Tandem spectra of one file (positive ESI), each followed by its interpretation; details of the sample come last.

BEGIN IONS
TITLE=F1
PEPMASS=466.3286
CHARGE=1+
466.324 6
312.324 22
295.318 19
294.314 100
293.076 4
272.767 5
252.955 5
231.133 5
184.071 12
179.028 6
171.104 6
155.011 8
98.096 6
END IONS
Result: Ion C23H49NO6P+, likely [M+H]+ of C23H48NO6P; structure open. Likely class: Glycerophospholipids. Estimated probability 0.95. Eluted at 447 s.
Fragment ions: 466.324 C23H49NO6P+ (precursor) | 312.324 C20H42NO+ | 294.314 C20H40N+ | 155.011 C3H8O5P+ | 98.096 C6H12N+
Candidates for C23H48NO6P [M+H]+, with the chance of each: CCCCCCCCC=CCCCCCCCCNCCOP(=O)(O)OCC(O)CO (in silico) (0.09) | other (0.91)

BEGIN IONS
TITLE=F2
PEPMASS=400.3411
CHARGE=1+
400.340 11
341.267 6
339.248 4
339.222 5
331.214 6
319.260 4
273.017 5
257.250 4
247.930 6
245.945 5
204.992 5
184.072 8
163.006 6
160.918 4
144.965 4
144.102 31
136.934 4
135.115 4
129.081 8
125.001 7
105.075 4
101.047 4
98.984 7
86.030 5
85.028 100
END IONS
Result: Lipid: CAR 16:0 (C23H45NO4, [M+H]+). Eluted at 452 s.
Fragment ions: 400.340 C23H46NO4+ (precursor) | 341.267 C20H37O4+ (loss of C3H9N) | 144.102 C7H14NO2+ | 85.028 C4H5O2+

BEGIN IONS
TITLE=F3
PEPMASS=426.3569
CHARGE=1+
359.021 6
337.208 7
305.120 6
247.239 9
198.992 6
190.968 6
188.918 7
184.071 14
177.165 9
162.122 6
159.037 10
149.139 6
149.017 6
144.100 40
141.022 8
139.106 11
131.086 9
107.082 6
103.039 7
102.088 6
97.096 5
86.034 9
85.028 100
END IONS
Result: The ion is C25H48NO4+. Likely class: Fatty Acyls. Estimated probability 0.97. Eluted at 465 s.
Fragment ions: 131.086 C10H11+ | 103.039 C4H7O3+ | 85.028 C4H5O2+

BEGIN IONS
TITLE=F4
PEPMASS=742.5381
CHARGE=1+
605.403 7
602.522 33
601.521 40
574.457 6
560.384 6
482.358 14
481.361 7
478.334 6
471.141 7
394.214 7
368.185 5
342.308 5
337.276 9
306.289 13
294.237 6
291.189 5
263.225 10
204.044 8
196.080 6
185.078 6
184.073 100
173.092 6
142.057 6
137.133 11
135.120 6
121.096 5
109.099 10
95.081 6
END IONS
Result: The ion is C41H77NO8P+. Likely class: Glycerophospholipids. Estimated probability 0.98. Eluted at 473 s.
Fragment ions: 602.522 C35H73NO4P+ | 601.521 C39H69O4+ | 482.358 C24H53NO6P+ | 137.133 C10H17+

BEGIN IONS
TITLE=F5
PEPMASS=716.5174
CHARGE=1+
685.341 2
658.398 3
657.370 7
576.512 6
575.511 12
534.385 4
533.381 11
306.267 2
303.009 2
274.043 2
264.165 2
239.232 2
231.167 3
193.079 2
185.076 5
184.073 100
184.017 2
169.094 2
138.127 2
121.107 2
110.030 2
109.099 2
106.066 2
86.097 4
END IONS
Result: Ion C39H75NO8P+, likely [M+H]+ of C39H74NO8P; structure open. Likely class: Glycerophospholipids. Estimated probability 0.95. Eluted at 485 s.
Fragment ions: 576.512 C33H71NO4P+ | 86.097 C5H12N+

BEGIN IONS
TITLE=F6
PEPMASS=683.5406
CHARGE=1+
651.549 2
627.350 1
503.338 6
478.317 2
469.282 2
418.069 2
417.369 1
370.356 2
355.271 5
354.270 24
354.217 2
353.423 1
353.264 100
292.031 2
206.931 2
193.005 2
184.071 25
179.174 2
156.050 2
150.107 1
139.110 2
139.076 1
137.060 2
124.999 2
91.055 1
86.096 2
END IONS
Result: The ion is C38H76NaO8+. Estimated probability 0.95. Eluted at 492 s.
Fragment ions: 353.264 C19H38NaO4+

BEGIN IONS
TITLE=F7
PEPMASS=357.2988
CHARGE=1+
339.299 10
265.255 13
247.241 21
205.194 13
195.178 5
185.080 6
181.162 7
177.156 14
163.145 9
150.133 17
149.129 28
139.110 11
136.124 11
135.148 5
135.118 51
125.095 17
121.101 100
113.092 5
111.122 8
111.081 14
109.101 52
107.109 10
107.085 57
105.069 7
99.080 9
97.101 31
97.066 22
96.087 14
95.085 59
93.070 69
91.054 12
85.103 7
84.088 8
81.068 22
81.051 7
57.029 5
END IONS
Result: [M+H]+ of C21H40O4. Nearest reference: MG 18:1; the fit is partial. Compound class: monoacylglycerol. Eluted at 500 s.
Fragment ions: 247.241 C18H31+ | 125.095 C8H13O+ | 121.101 C9H13+ | 111.081 C7H11O+ | 109.101 C8H13+ | 107.085 C8H11+ | 99.080 C6H11O+ | 97.101 C7H13+ | 95.085 C7H11+ | 93.070 C7H9+

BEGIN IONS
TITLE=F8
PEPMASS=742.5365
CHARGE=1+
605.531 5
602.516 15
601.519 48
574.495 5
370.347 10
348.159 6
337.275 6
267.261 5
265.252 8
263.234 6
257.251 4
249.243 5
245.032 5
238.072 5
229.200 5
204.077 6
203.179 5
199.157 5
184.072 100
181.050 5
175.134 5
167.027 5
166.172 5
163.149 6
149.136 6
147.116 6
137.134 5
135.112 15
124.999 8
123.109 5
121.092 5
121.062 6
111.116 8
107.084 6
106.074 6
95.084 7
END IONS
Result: The ion is C41H77NO8P+. Likely class: Glycerophospholipids. Estimated probability 0.99. Eluted at 503 s.
Fragment ions: 602.516 C38H68NO4+ | 601.519 C39H69O4+ | 370.347 C26H44N+ | 337.275 C21H37O3+ | 265.252 C18H33O+ | 238.072 C11H12NO5+ | 204.077 C8H15NO3P+ | 203.179 C15H23+ | 181.050 C9H9O4+ | 175.134 C9H19O3+ | 147.116 C11H15+ | 124.999 C2H6O4P+ | 111.116 C8H15+ | 107.084 C8H11+ | 95.084 C7H11+

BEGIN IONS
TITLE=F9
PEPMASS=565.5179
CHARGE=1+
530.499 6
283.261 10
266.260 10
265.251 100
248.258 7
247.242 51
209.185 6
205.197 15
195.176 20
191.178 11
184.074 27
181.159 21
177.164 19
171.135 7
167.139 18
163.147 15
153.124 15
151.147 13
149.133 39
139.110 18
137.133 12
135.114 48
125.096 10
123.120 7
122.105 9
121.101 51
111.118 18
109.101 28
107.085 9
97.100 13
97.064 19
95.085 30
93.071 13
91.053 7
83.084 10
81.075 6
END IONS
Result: The ion is C36H69O4+. Likely class: Fatty Acyls. Estimated probability 1.00. Eluted at 529 s.
Fragment ions: 283.261 C18H35O2+ | 265.251 C18H33O+ | 247.242 C18H31+ | 195.176 C13H23O+ | 191.178 C14H23+ | 181.159 C12H21O+ | 177.164 C13H21+ | 163.147 C12H19+ | 151.147 C11H19+ | 149.133 C11H17+ | 137.133 C10H17+ | 125.096 C8H13O+ | 121.101 C9H13+ | 109.101 C8H13+ | 107.085 C8H11+ | 97.100 C7H13+ | 97.064 C6H9O+ | 95.085 C7H11+ | 91.053 C7H7+ | 83.084 C6H11+

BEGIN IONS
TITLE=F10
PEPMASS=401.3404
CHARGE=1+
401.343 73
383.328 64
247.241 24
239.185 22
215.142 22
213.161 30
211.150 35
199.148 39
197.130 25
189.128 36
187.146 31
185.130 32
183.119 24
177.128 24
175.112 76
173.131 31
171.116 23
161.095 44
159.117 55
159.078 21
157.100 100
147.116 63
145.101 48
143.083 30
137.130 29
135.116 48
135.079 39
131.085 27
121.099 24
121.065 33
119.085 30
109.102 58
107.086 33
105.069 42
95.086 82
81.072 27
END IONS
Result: The ion is C27H45O2+. Likely class: Steroids and steroid derivatives. Estimated probability 1.00. Eluted at 559 s.
Fragment ions: 401.343 C27H45O2+ (precursor) | 383.328 C27H43O+ (loss of H2O) | 247.241 C18H31+ | 215.142 C15H19O+ | 199.148 C15H19+ | 189.128 C13H17O+ | 177.128 C12H17O+ | 175.112 C12H15O+ | 173.131 C13H17+ | 171.116 C13H15+ | 161.095 C11H13O+ | 159.117 C12H15+ | 157.100 C12H13+ | 147.116 C11H15+ | 145.101 C11H13+ | 135.116 C10H15+ | 135.079 C9H11O+ | 131.085 C10H11+ | 121.065 C8H9O+ | 119.085 C9H11+ | 109.102 C8H13+ | 107.086 C8H11+ | 105.069 C8H9+ | 95.086 C7H11+

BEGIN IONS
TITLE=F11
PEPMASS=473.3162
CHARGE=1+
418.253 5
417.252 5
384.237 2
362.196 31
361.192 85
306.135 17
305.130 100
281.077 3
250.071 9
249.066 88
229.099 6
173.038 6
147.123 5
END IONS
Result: Ion C29H46O3P+, likely [M+H]+ of C29H45O3P; structure open. Likely class: Benzene and substituted derivatives. Estimated probability 0.93. Eluted at 569 s.
Fragment ions: 417.252 C25H38O3P+ (loss of C4H8) | 361.192 C21H30O3P+ | 305.130 C17H22O3P+ | 249.066 C13H14O3P+
Candidates for C29H45O3P [M+H]+, with the chance of each: CC(C)(C)c1ccc(OP(C)(=O)Oc2ccc(C(C)(C)C)cc2C(C)(C)C)c(C(C)(C)C)c1 (0.25) | bis(2,4-ditert-butylphenyl) methyl phosphite, COP(Oc1ccc(C(C)(C)C)cc1C(C)(C)C)Oc1ccc(C(C)(C)C)cc1C(C)(C)C (0.14) | Cc1cc(C(C)(C)C)c(OP(O)Oc2ccc(C(C)(C)C)cc2C(C)(C)C)c(C(C)(C)C)c1 (0.11) | other (0.50)

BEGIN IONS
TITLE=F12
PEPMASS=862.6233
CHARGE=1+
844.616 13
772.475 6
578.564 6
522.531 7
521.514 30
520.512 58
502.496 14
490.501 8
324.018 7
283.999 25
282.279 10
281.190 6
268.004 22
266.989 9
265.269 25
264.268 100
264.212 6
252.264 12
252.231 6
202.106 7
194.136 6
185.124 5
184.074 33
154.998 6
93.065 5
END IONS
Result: [M+H]+ of C46H87NO13. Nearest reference: Hex2Cer 18:1;O2/16:0; the fit is partial. Compound class: dihexosylceramide. Eluted at 608 s.
Fragment ions: 844.616 C46H86NO12+ (loss of H2O) | 502.496 C34H64NO+ | 490.501 C33H64NO+ | 282.279 C18H36NO+ | 264.268 C18H34N+

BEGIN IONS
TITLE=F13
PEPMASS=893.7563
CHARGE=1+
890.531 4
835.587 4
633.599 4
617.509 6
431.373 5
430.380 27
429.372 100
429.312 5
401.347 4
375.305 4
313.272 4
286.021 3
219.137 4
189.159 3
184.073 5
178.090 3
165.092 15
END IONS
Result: The ion is C58H101O6+. Estimated probability 0.97. Eluted at 624 s.
Fragment ions: 617.509 C39H69O5+ | 431.373 C25H51O5+ | 429.372 C29H49O2+ | 429.312 C31H41O+ | 313.272 C19H37O3+ | 165.092 C10H13O2+

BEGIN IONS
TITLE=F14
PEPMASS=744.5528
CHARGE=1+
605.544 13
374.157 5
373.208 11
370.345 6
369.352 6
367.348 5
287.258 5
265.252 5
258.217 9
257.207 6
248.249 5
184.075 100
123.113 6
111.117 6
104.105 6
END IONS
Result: The ion is C41H79NO8P+. Likely class: Glycerophospholipids. Estimated probability 0.97. Eluted at 626 s.
Fragment ions: 370.345 C26H44N+ | 369.352 C27H45+ | 287.258 C17H35O3+ | 265.252 C18H33O+ | 111.117 C8H15+

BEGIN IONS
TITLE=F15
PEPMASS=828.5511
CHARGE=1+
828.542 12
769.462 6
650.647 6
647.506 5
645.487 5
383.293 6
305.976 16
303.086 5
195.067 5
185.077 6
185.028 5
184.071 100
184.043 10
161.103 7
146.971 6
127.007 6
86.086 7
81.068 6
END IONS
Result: [M+H]+ of PC 40:9, C48H78NO8P (rule-based lipid annotation). Eluted at 628 s.
Fragment ions: 647.506 C43H67O4+ | 81.068 C6H9+

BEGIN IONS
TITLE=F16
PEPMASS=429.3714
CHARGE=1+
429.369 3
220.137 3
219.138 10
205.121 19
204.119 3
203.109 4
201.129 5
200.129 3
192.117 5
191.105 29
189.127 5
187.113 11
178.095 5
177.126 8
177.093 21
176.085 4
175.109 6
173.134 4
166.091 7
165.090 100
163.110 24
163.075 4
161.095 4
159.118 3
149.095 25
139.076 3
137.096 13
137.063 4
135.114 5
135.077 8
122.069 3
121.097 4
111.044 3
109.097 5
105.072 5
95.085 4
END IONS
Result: The ion is C29H49O2+. Likely class: Prenol lipids. Estimated probability 0.98. Eluted at 632 s.
Fragment ions: 429.369 C29H49O2+ (precursor) | 219.138 C14H19O2+ | 205.121 C13H17O2+ | 201.129 C14H17O+ | 191.105 C12H15O2+ | 189.127 C13H17O+ | 177.126 C12H17O+ | 165.090 C10H13O2+ | 163.110 C11H15O+ | 163.075 C10H11O2+ | 161.095 C11H13O+ | 149.095 C10H13O+ | 137.096 C9H13O+ | 95.085 C7H11+
Candidates for C29H48O2 [M+H]+, with the chance of each: Cc1c(C)c2c(c(C)c1O)CCC(C)(C=CCC(C)CCCC(C)CCCC(C)C)O2 (0.26) | other (0.74)

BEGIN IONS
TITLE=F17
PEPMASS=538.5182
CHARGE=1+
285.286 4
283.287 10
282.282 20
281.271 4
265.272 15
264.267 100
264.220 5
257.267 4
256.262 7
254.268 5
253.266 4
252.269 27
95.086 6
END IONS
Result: Head-group and chain ions give ceramide: Cer 18:1;O2/16:0, C34H67NO3, [M+H]+. Eluted at 721 s.
Fragment ions: 264.267 C18H34N+ | 256.262 C16H34NO+ | 252.269 C17H34N+ | 95.086 C7H11+

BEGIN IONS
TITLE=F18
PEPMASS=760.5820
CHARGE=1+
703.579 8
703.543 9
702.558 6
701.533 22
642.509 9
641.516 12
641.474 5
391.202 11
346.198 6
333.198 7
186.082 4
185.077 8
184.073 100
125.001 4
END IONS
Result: [M+H]+ of PC 34:1, C42H82NO8P (rule-based lipid annotation). Eluted at 744 s.
Fragment ions: 641.516 C41H69O5+

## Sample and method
Source: Mus musculus
MS platform: maXis
Study design: Blood samples from antibiotic-treated mice were profiled by mass spectrometry.
This injection: method: maXis qTOF; material: blood
Project: Antibiotic Mice blood 2.11.19
